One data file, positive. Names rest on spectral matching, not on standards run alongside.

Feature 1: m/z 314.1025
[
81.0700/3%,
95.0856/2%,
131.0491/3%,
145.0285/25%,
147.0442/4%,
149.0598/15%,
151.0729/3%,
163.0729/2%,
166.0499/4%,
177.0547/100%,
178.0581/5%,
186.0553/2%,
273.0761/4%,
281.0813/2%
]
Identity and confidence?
The ion is C17H16NO5+. Likely class: Cinnamic acids and derivatives. Confidence 0.94. Retention time: 4.8 min.
Peaks: 145.0285: C9H5O2+ | 147.0442: C9H7O2+ | 149.0598: C9H9O2+ | 177.0547: C10H9O3+ | 273.0761: C15H13O5+ (loss of C2H3N)

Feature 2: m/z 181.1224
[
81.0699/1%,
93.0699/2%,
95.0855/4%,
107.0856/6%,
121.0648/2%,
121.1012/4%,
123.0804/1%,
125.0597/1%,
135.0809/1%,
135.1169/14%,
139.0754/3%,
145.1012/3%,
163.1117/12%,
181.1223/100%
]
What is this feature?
[M+H]+, C11H16O2, CC1(C)CCCC2(C)OC(=O)C=C12, Dihydroactinidiolide [level 2]. Retention time: 4.6 min.
Peaks: 81.0699: C6H9+ | 93.0699: C7H9+ (loss of C4H8O2) | 95.0855: C7H11+ (loss of C4H6O2) | 107.0856: C8H11+ (loss of C3H6O2) | 121.0648: C8H9O+ (loss of C3H8O) | 121.1012: C9H13+ (loss of C2H4O2) | 123.0804: C8H11O+ (loss of C3H6O) | 125.0597: C7H9O2+ (loss of C4H8) | 135.1169: C10H15+ (loss of CH2O2) | 139.0754: C8H11O2+ (loss of C3H6) | 145.1012: C11H13+ (loss of 2 H2O) | 163.1117: C11H15O+ (loss of H2O) | 181.1223: C11H17O2+ precursor

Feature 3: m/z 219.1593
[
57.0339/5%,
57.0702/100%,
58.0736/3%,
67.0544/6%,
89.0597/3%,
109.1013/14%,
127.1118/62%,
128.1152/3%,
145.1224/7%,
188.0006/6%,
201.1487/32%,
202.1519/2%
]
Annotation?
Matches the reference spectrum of MG 8:0: C11H22O4, ion [M+H]+. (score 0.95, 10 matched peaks). Retention time: 4.7 min.
Peaks: 57.0339: C3H5O+ | 57.0702: C4H9+ | 67.0544: C5H7+ | 89.0597: C4H9O2+ | 109.1013: C8H13+ | 127.1118: C8H15O+ (loss of C3H8O3) | 145.1224: C8H17O2+ (loss of C3H6O2) | 201.1487: C11H21O3+ (loss of H2O)

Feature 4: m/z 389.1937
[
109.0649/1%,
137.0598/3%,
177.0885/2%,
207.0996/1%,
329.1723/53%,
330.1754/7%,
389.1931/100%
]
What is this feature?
Ion C20H30NaO6+, likely [M+Na]+ of C20H30O6; structure open. Confidence 0.99. Retention time: 5.1 min.
Structure candidates for C20H30O6 [M+Na]+, most likely first: 0.19 CC=CC(CC1C(=O)C=CC1(O)CCCCCCCC(=O)O)OC(C)=O | 0.10 CCC1=C(COC(C)=O)C(=O)C(C)(C=C(C)C(OC(C)=O)C(C)CC)O1 | 0.71 not listed
Peaks: 137.0598: C8H9O2+ | 329.1723: C18H26NaO4+ (loss of C2H4O2) | 389.1931: C20H30NaO6+ precursor

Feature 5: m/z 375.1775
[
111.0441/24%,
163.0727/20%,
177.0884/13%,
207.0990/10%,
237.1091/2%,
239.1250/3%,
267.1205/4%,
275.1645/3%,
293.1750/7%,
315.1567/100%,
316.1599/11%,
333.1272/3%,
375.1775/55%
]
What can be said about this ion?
Ion C19H28NaO6+, likely [M+Na]+ of C19H28O6; structure open. Confidence 0.97. Retention time: 4.2 min.
Structure candidates for C19H28O6 [M+Na]+, most likely first: 0.08 CC(=O)OCC12OC3C=C(C)C(O)CC3(C)C1(C)CCC2OC(C)=O | 0.03 C=CC(C)C(=O)C=C(CCC(=C)COC(C)=O)C(C)(O)COC(C)=O | 0.89 not listed
Peaks: 111.0441: C6H7O2+ | 163.0727: C8H12NaO2+ | 177.0884: C9H14NaO2+ | 207.0990: C10H16NaO3+ | 267.1205: C12H20NaO5+ | 293.1750: C17H25O4+ (loss of C2H3NaO2) | 315.1567: C17H24NaO4+ (loss of C2H4O2) | 375.1775: C19H28NaO6+ precursor

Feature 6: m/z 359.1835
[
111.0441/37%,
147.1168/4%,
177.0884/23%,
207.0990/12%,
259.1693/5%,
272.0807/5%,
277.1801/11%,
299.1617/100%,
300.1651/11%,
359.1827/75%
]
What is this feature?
Ion C19H28NaO5+, likely [M+Na]+ of C19H28O5; structure open. Confidence 0.96. Retention time: 4.8 min.
Structure candidates for C19H28O5 [M+Na]+, most likely first: 0.18 C=C(C)C1CCC(C)C(=O)C1C(CCC=CC(=O)OC)OC(C)=O | 0.82 not listed
Peaks: 111.0441: C6H7O2+ | 147.1168: C11H15+ | 177.0884: C9H14NaO2+ | 207.0990: C10H16NaO3+ | 259.1693: C17H23O2+ | 277.1801: C17H25O3+ (loss of C2H3NaO2) | 299.1617: C17H24NaO3+ (loss of C2H4O2) | 359.1827: C19H28NaO5+ precursor

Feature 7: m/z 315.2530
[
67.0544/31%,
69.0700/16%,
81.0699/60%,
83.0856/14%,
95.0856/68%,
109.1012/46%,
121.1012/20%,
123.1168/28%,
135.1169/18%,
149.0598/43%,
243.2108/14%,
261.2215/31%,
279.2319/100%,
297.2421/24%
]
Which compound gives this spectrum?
Ion C18H35O4+, likely [M+H]+ of C18H34O4; structure open. Confidence 0.80. Retention time: 5.5 min.
Structure candidates for C18H34O4 [M+H]+, most likely first: 0.10 18-hydroxy-(9,10)-epoxy-octadecanoate, O=C(O)CCCCCCCC1OC1CCCCCCCCO | 0.90 not listed
Peaks: 67.0544: C5H7+ | 69.0700: C5H9+ | 81.0699: C6H9+ | 83.0856: C6H11+ | 95.0856: C7H11+ | 109.1012: C8H13+ | 121.1012: C9H13+ | 123.1168: C9H15+ | 135.1169: C10H15+ | 243.2108: C18H27+ (loss of H8O4) | 261.2215: C18H29O+ (loss of 3 H2O) | 279.2319: C18H31O2+ (loss of 2 H2O) | 297.2421: C18H33O3+ (loss of H2O)

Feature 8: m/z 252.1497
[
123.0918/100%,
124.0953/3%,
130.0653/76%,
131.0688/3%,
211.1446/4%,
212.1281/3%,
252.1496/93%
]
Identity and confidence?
Ion C16H18N3+, likely [M+H]+ of C16H17N3; structure open. Likely class: Indoles and derivatives. Confidence 0.99. Retention time: 4.8 min.
Peaks: 123.0918: C7H11N2+ | 130.0653: C9H8N+ | 252.1496: C16H18N3+ precursor

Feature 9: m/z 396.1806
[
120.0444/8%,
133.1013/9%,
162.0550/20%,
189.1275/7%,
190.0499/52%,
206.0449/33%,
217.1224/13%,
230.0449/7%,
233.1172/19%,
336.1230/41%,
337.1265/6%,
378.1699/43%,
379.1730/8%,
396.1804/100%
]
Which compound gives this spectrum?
Ion C23H26NO5+, likely [M+H]+ of C23H25NO5; structure open. Confidence 0.78. Retention time: 4.8 min.
Peaks: 120.0444: C7H6NO+ | 133.1013: C10H13+ | 162.0550: C9H8NO2+ | 189.1275: C13H17O+ | 190.0499: C10H8NO3+ | 206.0449: C10H8NO4+ | 217.1224: C14H17O2+ | 230.0449: C12H8NO4+ | 233.1172: C14H17O3+ | 336.1230: C20H18NO4+ (loss of C3H8O) | 378.1699: C23H24NO4+ (loss of H2O) | 396.1804: C23H26NO5+ precursor

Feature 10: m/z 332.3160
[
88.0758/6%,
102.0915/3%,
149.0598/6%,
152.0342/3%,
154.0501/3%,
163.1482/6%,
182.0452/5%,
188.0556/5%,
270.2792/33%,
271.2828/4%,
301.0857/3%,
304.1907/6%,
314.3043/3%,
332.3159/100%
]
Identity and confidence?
The ion is C19H42NO3+. Confidence 0.97. Retention time: 5.6 min.
Peaks: 163.1482: C12H19+ | 270.2792: C17H36NO+ (loss of C2H6O2) | 332.3159: C19H42NO3+ precursor

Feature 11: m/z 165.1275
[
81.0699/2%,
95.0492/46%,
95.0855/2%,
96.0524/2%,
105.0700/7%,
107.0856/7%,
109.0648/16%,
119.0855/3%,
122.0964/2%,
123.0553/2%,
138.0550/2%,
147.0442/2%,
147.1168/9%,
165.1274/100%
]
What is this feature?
The ion is C11H17O+. Possibly formed in the source. Confidence 1.00. Retention time: 4.3 min.
Peaks: 81.0699: C6H9+ (loss of C5H8O) | 95.0492: C6H7O+ (loss of C5H10) | 95.0855: C7H11+ (loss of C4H6O) | 105.0700: C8H9+ (loss of C3H8O) | 107.0856: C8H11+ (loss of C3H6O) | 109.0648: C7H9O+ (loss of C4H8) | 119.0855: C9H11+ (loss of C2H6O) | 147.1168: C11H15+ (loss of H2O) | 165.1274: C11H17O+ precursor

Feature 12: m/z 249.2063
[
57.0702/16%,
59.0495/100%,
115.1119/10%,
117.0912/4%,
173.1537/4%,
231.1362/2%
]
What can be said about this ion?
Ion C13H29O4+, likely [M+H]+ of C13H28O4; structure open. Confidence 0.98. Retention time: 4.9 min.
Structure candidates for C13H28O4 [M+H]+, most likely first: 0.11 Tri(propylene glycol) butyl ether, CCCCOCC(C)OCC(C)OCC(C)O | 0.04 2-[2-(2-butoxypropoxy)propoxy]propan-1-ol, CCCCOC(C)COC(C)COC(C)CO | 0.03 3-[3-(3-butoxypropoxy)propoxy]propan-1-ol, CCCCOCCCOCCCOCCCO | 0.82 not listed
Peaks: 57.0702: C4H9+ | 59.0495: C3H7O+ | 115.1119: C7H15O+ | 173.1537: C10H21O2+ (loss of C3H8O2)

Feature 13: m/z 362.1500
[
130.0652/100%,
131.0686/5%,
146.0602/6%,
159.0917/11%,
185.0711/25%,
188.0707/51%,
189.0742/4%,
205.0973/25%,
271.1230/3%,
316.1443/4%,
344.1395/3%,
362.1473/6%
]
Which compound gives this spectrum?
[M+H]+ of Indole-3-acetyl-L-tryptophan (C21H19N3O3); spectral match. O=C(Cc1c[nH]c2ccccc12)NC(Cc1c[nH]c2ccccc12)C(=O)O Stereochemistry is not determined. Retention time: 4.5 min.
Peaks: 130.0652: C9H8N+ indolylmethyl (quinolinium) | 146.0602: C9H8NO+ | 159.0917: C10H11N2+ tryptophan immonium | 185.0711: C11H9N2O+ | 188.0707: C11H10NO2+ | 205.0973: C11H13N2O2+ | 271.1230: C19H15N2+ (loss of C2H5NO3) | 316.1443: C20H18N3O+ (loss of CH2O2) | 344.1395: C21H18N3O2+ (loss of H2O) | 362.1473: C21H20N3O3+ precursor

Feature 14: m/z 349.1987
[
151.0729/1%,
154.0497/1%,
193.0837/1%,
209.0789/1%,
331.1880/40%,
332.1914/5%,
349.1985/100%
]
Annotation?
Ion C18H30NaO5+, likely [M+Na]+ of C18H30O5; structure open. Confidence 0.98. Retention time: 4.2 min.
Structure candidates for C18H30O5 [M+Na]+, most likely first: 0.07 2,3-Dinor-PGE1, CCCCCC(O)C=CC1C(O)CC(=O)C1CCCCC(=O)O | 0.07 16-D1c-PhytoP, CCC(O)C=CC1C(=O)CC(O)C1CCCCCCCC(=O)O | 0.86 not listed
Peaks: 331.1880: C18H28NaO4+ (loss of H2O) | 349.1985: C18H30NaO5+ precursor

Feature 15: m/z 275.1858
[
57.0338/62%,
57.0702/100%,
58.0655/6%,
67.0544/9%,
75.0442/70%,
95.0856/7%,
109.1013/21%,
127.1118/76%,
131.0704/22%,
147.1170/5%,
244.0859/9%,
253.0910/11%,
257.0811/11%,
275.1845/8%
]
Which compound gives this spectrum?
The ion is C14H27O5+. Confidence 1.00. Retention time: 4.6 min.
Structure candidates for C14H28O6 [M+H-H2O]+, most likely first: 0.30 [3-(2,3-dihydroxypropoxy)-2-hydroxypropyl] octanoate, CCCCCCCC(=O)OCC(O)COCC(O)CO | 0.05 [1-(2,3-dihydroxypropoxy)-3-hydroxypropan-2-yl] octanoate, CCCCCCCC(=O)OC(CO)COCC(O)CO | 0.65 not listed
Peaks: 57.0338: C3H5O+ | 57.0702: C4H9+ | 67.0544: C5H7+ | 75.0442: C3H7O2+ | 95.0856: C7H11+ | 109.1013: C8H13+ | 127.1118: C8H15O+ | 131.0704: C6H11O3+ | 147.1170: C11H15+ | 275.1845: C14H27O5+ precursor

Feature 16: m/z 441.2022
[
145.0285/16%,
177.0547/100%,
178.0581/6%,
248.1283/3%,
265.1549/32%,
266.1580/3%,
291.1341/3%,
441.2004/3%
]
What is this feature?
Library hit: Diferuloyl putrescine; C24H28N2O6; [M+H]+; COc1cc(C=CC(=O)NCCCCNC(=O)C=Cc2ccc(O)c(OC)c2)ccc1O. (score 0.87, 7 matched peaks). Retention time: 4.0 min.
Peaks: 145.0285: C9H5O2+ | 177.0547: C10H9O3+ feruloyl acylium | 248.1283: C14H18NO3+ | 265.1549: C14H21N2O3+ | 291.1341: C15H19N2O4+ | 441.2004: C24H29N2O6+ precursor

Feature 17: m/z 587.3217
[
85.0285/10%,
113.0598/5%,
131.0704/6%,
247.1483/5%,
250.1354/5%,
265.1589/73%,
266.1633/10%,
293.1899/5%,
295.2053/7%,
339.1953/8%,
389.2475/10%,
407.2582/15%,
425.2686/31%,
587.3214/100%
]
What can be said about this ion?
The ion is C33H47O9+. Confidence 0.98. Retention time: 5.1 min.
Peaks: 85.0285: C4H5O2+ | 113.0598: C6H9O2+ | 131.0704: C6H11O3+ | 247.1483: C19H19+ | 265.1589: C19H21O+ | 293.1899: C21H25O+ | 295.2053: C21H27O+ | 339.1953: C22H27O3+ | 389.2475: C27H33O2+ | 407.2582: C27H35O3+ | 425.2686: C27H37O4+ | 587.3214: C33H47O9+ precursor

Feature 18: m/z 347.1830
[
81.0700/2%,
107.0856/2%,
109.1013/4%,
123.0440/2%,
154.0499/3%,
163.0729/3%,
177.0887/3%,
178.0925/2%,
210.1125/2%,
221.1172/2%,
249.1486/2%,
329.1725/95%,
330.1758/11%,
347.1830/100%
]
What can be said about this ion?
Ion C18H28NaO5+, likely [M+Na]+ of C18H28O5; structure open. Confidence 0.93. Retention time: 4.2 min.
Structure candidates for C18H28O5 [M+Na]+, most likely first: 0.24 Hymeglusin, CC(=CC(=O)O)C=C(C)CC(C)CCCCC1OC(=O)C1CO | 0.07 CCC1C(=O)CC(O)C1C=CC(O)CC=CCCCCC(=O)O | 0.04 CCC(O)C=CC1C(O)CC(=O)C1CC=CCCCCC(=O)O | 0.04 CCC=CCC1C(O)CC(=O)C1C=CC(O)CCCCC(=O)O | 0.61 not listed
Peaks: 329.1725: C18H26NaO4+ (loss of H2O) | 347.1830: C18H28NaO5+ precursor

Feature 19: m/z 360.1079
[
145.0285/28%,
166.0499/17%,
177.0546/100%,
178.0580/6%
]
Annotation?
Ion C18H18NO7+, likely [M+H]+ of C18H17NO7; structure open. Confidence 0.97. Retention time: 4.1 min.
Peaks: 145.0285: C9H5O2+ | 166.0499: C8H8NO3+ | 177.0546: C10H9O3+

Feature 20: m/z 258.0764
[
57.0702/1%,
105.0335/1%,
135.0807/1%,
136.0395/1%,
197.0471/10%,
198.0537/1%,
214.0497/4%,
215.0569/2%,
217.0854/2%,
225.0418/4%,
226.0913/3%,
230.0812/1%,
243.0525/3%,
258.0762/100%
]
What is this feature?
Ion C14H12NO4+, likely [M+H]+ of C14H11NO4; structure open. Confidence 0.96. Retention time: 4.3 min.
Structure candidates for C14H11NO4 [M+H]+, most likely first: 0.14 COc1ccc2c(c1OC)C(=O)c1c[nH]cc1C2=O (in silico) | 0.12 COc1ccc2c(c1OC)C(=CC#N)C=C(O)C2=O | 0.74 not listed
Peaks: 105.0335: C7H5O+ | 136.0395: C7H6NO2+ | 197.0471: C12H7NO2+• | 214.0497: C12H8NO3+ (loss of C2H4O) | 215.0569: C12H9NO3+• | 225.0418: C13H7NO3+• | 230.0812: C13H12NO3+ (loss of CO) | 243.0525: C13H9NO4+• | 258.0762: C14H12NO4+ precursor

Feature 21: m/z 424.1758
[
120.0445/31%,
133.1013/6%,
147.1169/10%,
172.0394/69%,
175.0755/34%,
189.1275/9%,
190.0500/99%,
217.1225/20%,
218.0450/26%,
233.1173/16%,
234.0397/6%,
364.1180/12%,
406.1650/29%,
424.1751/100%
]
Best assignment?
Ion C24H26NO6+, likely [M+H]+ of C24H25NO6; structure open. Confidence 0.89. Retention time: 4.7 min.
Peaks: 120.0445: C7H6NO+ | 133.1013: C10H13+ | 147.1169: C11H15+ | 172.0394: C10H6NO2+ | 175.0755: C11H11O2+ | 189.1275: C13H17O+ | 190.0500: C10H8NO3+ | 217.1225: C14H17O2+ | 218.0450: C11H8NO4+ | 233.1173: C14H17O3+ | 234.0397: C11H8NO5+ | 364.1180: C21H18NO5+ (loss of C3H8O) | 406.1650: C24H24NO5+ (loss of H2O) | 424.1751: C24H26NO6+ precursor

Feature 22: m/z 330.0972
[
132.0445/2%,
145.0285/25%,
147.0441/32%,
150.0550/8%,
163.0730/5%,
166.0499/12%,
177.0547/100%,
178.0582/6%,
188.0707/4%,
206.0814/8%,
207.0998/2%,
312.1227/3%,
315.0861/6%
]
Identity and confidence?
Ion C17H16NO6+, likely [M+H]+ of C17H15NO6; structure open. Confidence 0.91. Retention time: 4.1 min.
Structure candidates for C17H15NO6 [M+H]+, most likely first: 0.18 N-Feruloyl-5-hydroxyanthranilic acid, COc1cc(C=CC(=O)Nc2ccc(O)cc2C(=O)O)ccc1O | 0.05 COc1cc(C=CC(=O)OC(=O)c2cc(O)ccc2N)ccc1O | 0.77 not listed
Peaks: 145.0285: C9H5O2+ | 147.0441: C9H7O2+ | 150.0550: C8H8NO2+ | 166.0499: C8H8NO3+ | 177.0547: C10H9O3+ | 188.0707: C11H10NO2+ | 206.0814: C11H12NO3+

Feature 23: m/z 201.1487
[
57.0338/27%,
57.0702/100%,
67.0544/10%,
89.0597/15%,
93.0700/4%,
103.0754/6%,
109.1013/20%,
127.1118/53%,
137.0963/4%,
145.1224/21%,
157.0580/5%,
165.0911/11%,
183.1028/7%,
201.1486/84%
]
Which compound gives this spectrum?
The ion is C11H21O3+. Confidence 1.00. Retention time: 4.7 min.
Peaks: 57.0338: C3H5O+ | 57.0702: C4H9+ | 67.0544: C5H7+ | 103.0754: C5H11O2+ (loss of C6H10O) | 109.1013: C8H13+ (loss of C3H8O3) | 127.1118: C8H15O+ (loss of C3H6O2) | 145.1224: C8H17O2+ (loss of C3H4O) | 201.1486: C11H21O3+ precursor

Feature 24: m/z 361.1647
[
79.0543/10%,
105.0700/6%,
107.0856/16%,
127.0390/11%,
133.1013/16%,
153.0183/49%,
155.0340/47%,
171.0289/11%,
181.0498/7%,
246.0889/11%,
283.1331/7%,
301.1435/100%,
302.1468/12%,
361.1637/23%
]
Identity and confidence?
Ion C20H25O6+, likely [M+H]+ of C20H24O6; structure open. Confidence 0.94. Retention time: 5.0 min.
Peaks: 79.0543: C6H7+ | 105.0700: C8H9+ | 107.0856: C8H11+ | 127.0390: C6H7O3+ | 133.1013: C10H13+ | 153.0183: C7H5O4+ | 155.0340: C7H7O4+ | 171.0289: C7H7O5+ | 181.0498: C9H9O4+ | 246.0889: C14H14O4+• | 283.1331: C18H19O3+ (loss of C2H6O3) | 301.1435: C18H21O4+ (loss of C2H4O2) | 361.1637: C20H25O6+ precursor

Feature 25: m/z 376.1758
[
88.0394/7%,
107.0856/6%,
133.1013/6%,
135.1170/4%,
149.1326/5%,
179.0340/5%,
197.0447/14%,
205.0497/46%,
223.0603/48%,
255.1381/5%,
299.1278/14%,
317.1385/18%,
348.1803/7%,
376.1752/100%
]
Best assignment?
The ion is C20H26NO6+. Confidence 1.00. Retention time: 5.1 min.
Peaks: 88.0394: C3H6NO2+ | 107.0856: C8H11+ | 133.1013: C10H13+ | 135.1170: C10H15+ | 149.1326: C11H17+ | 179.0340: C9H7O4+ | 197.0447: C9H9O5+ | 205.0497: C11H9O4+ | 223.0603: C11H11O5+ | 255.1381: C17H19O2+ | 299.1278: C18H19O4+ (loss of C2H7NO2) | 317.1385: C18H21O5+ (loss of C2H5NO) | 348.1803: C19H26NO5+ (loss of CO) | 376.1752: C20H26NO6+ precursor

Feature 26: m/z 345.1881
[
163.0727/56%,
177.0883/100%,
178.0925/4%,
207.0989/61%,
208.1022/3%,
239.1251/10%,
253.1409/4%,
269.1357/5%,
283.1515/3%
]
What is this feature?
The ion is C13H25N6O5+. Another ion of the same compound would help confirm this. Confidence 0.91. Retention time: 4.3 min.
Peaks: 163.0727: C6H7N6+ | 177.0883: C7H9N6+ | 239.1251: C9H15N6O2+ | 269.1357: C10H17N6O3+ (loss of C3H8O2)

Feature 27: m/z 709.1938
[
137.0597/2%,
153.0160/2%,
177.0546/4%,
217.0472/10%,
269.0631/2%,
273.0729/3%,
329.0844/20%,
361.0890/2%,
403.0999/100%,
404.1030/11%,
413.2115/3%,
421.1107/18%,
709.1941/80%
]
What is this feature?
Ion C30H38NaO18+, likely [M+Na]+ of C30H38O18; structure open. Likely class: Carboxylic acids and derivatives. Confidence 0.94. Retention time: 4.4 min.
Structure candidates for C30H38O18 [M+Na]+, most likely first: 0.09 COc1cc(C=CC(=O)OCC2OC(COC(C)=O)(OC3OC(COC(C)=O)C(OC(C)=O)C(OC(C)=O)C3O)C(O)C2O)ccc1O (in silico) | 0.05 COc1cc(C=CC(=O)OCC2OC(COC(C)=O)(OC3OC(COC(C)=O)C(OC(C)=O)C(O)C3OC(C)=O)C(O)C2O)ccc1O | 0.04 COc1cc(C=CC(=O)OC2C(O)C(CO)OC2(COC(C)=O)OC2OC(COC(C)=O)C(O)C(OC(C)=O)C2OC(C)=O)ccc1O | 0.82 not listed
Peaks: 217.0472: C10H10NaO4+ | 329.0844: C12H18NaO9+ | 403.0999: C18H20NaO9+ | 421.1107: C18H22NaO10+ | 709.1941: C30H38NaO18+ precursor

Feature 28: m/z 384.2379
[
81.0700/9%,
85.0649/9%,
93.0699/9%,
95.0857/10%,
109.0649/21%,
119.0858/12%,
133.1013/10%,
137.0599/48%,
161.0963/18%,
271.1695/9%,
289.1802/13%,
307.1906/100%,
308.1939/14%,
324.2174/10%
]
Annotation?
Ion C20H34NO6+, likely [M+NH4]+ of C20H30O6; structure open. Confidence 0.98. Retention time: 5.1 min.
Peaks: 81.0700: C6H9+ | 85.0649: C5H9O+ | 93.0699: C7H9+ | 95.0857: C7H11+ | 109.0649: C7H9O+ | 119.0858: C9H11+ | 133.1013: C10H13+ | 137.0599: C8H9O2+ | 161.0963: C11H13O+ | 271.1695: C18H23O2+ | 289.1802: C18H25O3+ (loss of C2H9NO3) | 307.1906: C18H27O4+ (loss of C2H7NO2) | 324.2174: C18H30NO4+ (loss of C2H4O2)

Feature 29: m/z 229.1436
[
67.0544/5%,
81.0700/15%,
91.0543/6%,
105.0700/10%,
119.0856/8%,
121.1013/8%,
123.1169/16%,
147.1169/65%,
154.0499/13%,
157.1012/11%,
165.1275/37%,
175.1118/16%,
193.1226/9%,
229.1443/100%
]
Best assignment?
C12H20O4, [M+H]+: FA 12:2;O2 or an isomer (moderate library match). Retention time: 4.3 min.
Peaks: 67.0544: C5H7+ | 81.0700: C6H9+ | 91.0543: C7H7+ | 105.0700: C8H9+ | 119.0856: C9H11+ | 121.1013: C9H13+ | 123.1169: C9H15+ | 147.1169: C11H15+ (loss of CH6O4) | 157.1012: C12H13+ (loss of H8O4) | 165.1275: C11H17O+ (loss of CH2O2 + H2O) | 175.1118: C12H15O+ (loss of 3 H2O) | 193.1226: C12H17O2+ (loss of 2 H2O) | 229.1443: C12H21O4+ precursor

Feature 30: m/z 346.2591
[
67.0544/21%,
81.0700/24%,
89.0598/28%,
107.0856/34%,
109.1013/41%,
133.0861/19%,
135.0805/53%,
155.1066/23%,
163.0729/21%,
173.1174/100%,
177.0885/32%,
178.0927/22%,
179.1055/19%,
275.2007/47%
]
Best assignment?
Ion C18H36NO5+, likely [M+NH4]+ of C18H32O5; structure open. Confidence 0.98. Retention time: 4.4 min.
Peaks: 67.0544: C5H7+ | 81.0700: C6H9+ | 107.0856: C8H11+ | 109.1013: C8H13+ | 135.0805: C9H11O+ | 155.1066: C9H15O2+ | 173.1174: C9H17O3+ | 275.2007: C18H27O2+ (loss of H9NO3)

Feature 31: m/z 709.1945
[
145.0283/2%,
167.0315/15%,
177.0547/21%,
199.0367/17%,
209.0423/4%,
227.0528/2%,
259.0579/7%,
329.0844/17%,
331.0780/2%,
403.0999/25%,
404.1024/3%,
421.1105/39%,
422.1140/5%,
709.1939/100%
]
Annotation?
Ion C30H38NaO18+, likely [M+Na]+ of C30H38O18; structure open. Likely class: Carboxylic acids and derivatives. Confidence 0.99. Retention time: 4.0 min.
Structure candidates for C30H38O18 [M+Na]+, most likely first: 0.15 COc1cc(C=CC(=O)OCC2OC(COC(C)=O)(OC3OC(COC(C)=O)C(OC(C)=O)C(OC(C)=O)C3O)C(O)C2O)ccc1O (in silico) | 0.05 COc1cc(C=CC(=O)OC2C(O)C(CO)OC2(COC(C)=O)OC2OC(COC(C)=O)C(O)C(OC(C)=O)C2OC(C)=O)ccc1O | 0.05 COc1cc(C=CC(=O)OCC2OC(COC(C)=O)(OC3OC(COC(C)=O)C(OC(C)=O)C(O)C3OC(C)=O)C(O)C2O)ccc1O | 0.75 not listed
Peaks: 145.0283: C9H5O2+ | 167.0315: C6H8NaO4+ | 177.0547: C10H9O3+ | 199.0367: C10H8NaO3+ | 209.0423: C8H10NaO5+ | 227.0528: C8H12NaO6+ | 259.0579: C12H12NaO5+ | 329.0844: C12H18NaO9+ | 331.0780: C15H16NaO7+ | 403.0999: C18H20NaO9+ | 421.1105: C18H22NaO10+ | 709.1939: C30H38NaO18+ precursor

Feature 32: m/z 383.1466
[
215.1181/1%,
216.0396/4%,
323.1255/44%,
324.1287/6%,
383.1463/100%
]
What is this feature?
Ion C20H24NaO6+, likely [M+Na]+ of C20H24O6; structure open. Confidence 0.94. Retention time: 5.0 min.
Peaks: 323.1255: C18H20NaO4+ (loss of C2H4O2) | 383.1463: C20H24NaO6+ precursor

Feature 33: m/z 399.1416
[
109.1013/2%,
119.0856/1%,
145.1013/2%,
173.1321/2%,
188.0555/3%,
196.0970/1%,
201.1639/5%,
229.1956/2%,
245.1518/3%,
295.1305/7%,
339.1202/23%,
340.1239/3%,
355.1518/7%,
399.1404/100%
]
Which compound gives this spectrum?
Ion C20H24NaO7+, likely [M+Na]+ of C20H24O7; structure open. Confidence 0.97. Retention time: 5.1 min.
Peaks: 109.1013: C8H13+ | 119.0856: C9H11+ | 145.1013: C11H13+ | 173.1321: C13H17+ | 201.1639: C15H21+ | 295.1305: C17H20NaO3+ | 339.1202: C18H20NaO5+ (loss of C2H4O2) | 355.1518: C19H24NaO5+ (loss of CO2) | 399.1404: C20H24NaO7+ precursor

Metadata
Acquired on: Q Exactive
Method: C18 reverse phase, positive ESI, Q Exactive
Run type: blank
Dataset: Chemical and Genetic Fungal Diversity
